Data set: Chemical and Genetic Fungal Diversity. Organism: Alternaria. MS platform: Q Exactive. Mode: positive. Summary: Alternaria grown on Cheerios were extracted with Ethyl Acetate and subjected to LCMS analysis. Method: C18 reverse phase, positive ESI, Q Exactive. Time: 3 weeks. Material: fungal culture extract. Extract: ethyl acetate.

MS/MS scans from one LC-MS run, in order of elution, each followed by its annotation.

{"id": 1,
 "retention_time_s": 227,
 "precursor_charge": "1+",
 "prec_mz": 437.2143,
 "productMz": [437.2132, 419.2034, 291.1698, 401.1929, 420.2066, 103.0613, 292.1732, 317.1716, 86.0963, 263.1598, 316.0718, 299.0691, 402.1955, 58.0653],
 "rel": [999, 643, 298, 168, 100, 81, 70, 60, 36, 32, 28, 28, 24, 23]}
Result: Ion C21H34NaO8+, likely [M+Na]+ of C21H34O8; structure open.
Peak assignments: 317.1716: C17H26NaO4+ loss of C4H8O4; 419.2034: C21H32NaO7+ loss of H2O; 437.2132: precursor

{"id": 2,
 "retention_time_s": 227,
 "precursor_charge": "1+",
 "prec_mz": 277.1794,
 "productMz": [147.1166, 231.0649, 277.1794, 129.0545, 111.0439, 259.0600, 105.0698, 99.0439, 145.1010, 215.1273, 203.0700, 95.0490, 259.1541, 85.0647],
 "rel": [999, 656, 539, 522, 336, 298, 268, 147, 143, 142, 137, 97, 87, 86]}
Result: Composition C17H25O3+; not identified further.
Peak assignments: 85.0647: C5H9O+ loss of C12H16O2; 95.0490: C6H7O+ loss of C11H18O2; 99.0439: C5H7O2+ loss of C12H18O; 105.0698: C8H9+ loss of C9H16O3; 111.0439: C6H7O2+ loss of C11H18O; 129.0545: C6H9O3+ loss of C11H16; 145.1010: C11H13+ loss of C6H12O3; 147.1166: C11H15+ loss of C6H10O3; 277.1794: precursor

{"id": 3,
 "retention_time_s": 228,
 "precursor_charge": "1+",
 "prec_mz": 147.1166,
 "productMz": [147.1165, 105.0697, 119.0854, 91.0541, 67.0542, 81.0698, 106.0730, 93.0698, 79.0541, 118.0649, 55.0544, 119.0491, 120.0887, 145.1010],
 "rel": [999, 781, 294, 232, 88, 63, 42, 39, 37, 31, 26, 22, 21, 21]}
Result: Composition C11H15+; not identified further.
Peak assignments: 67.0542: C5H7+ loss of C6H8; 79.0541: C6H7+ loss of C5H8; 81.0698: C6H9+ loss of C5H6; 91.0541: C7H7+ loss of C4H8; 93.0698: C7H9+ loss of C4H6; 105.0697: C8H9+ loss of C3H6; 119.0854: C9H11+ loss of C2H4; 147.1165: precursor

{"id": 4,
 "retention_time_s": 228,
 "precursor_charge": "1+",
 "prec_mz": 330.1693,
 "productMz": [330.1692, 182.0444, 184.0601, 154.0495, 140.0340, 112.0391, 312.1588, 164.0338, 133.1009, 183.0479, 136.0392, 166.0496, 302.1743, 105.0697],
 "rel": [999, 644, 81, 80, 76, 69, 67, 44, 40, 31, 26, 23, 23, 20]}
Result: Composition C19H24NO4+; not identified further.
Peak assignments: 112.0391: C5H6NO2+; 133.1009: C10H13+ loss of C9H11NO4; 136.0392: C7H6NO2+ loss of C12H18O2; 140.0340: C6H6NO3+ loss of C13H18O; 154.0495: C7H8NO3+ loss of C12H16O; 164.0338: C8H6NO3+ loss of C11H18O; 182.0444: C8H8NO4+ loss of C11H16; 184.0601: C8H10NO4+ loss of C11H14; 312.1588: C19H22NO3+ loss of H2O; 330.1692: precursor

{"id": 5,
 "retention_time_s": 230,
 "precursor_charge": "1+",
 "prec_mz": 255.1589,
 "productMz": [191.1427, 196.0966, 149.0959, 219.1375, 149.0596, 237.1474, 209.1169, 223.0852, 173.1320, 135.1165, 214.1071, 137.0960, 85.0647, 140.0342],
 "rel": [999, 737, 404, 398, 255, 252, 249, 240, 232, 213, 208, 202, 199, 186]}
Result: Ion C14H23O4+, likely [M+H]+ of C14H22O4; structure open.
Peak assignments: 85.0647: C5H9O+ loss of C9H14O3; 135.1165: C10H15+ loss of C4H8O4; 137.0960: C9H13O+ loss of C5H10O3; 149.0959: C10H13O+ loss of C4H10O3; 173.1320: C13H17+ loss of CH6O4; 191.1427: C13H19O+ loss of CH2O2 + H2O; 209.1169: C12H17O3+ loss of C2H6O; 219.1375: C14H19O2+ loss of 2 H2O; 237.1474: C14H21O3+ loss of H2O
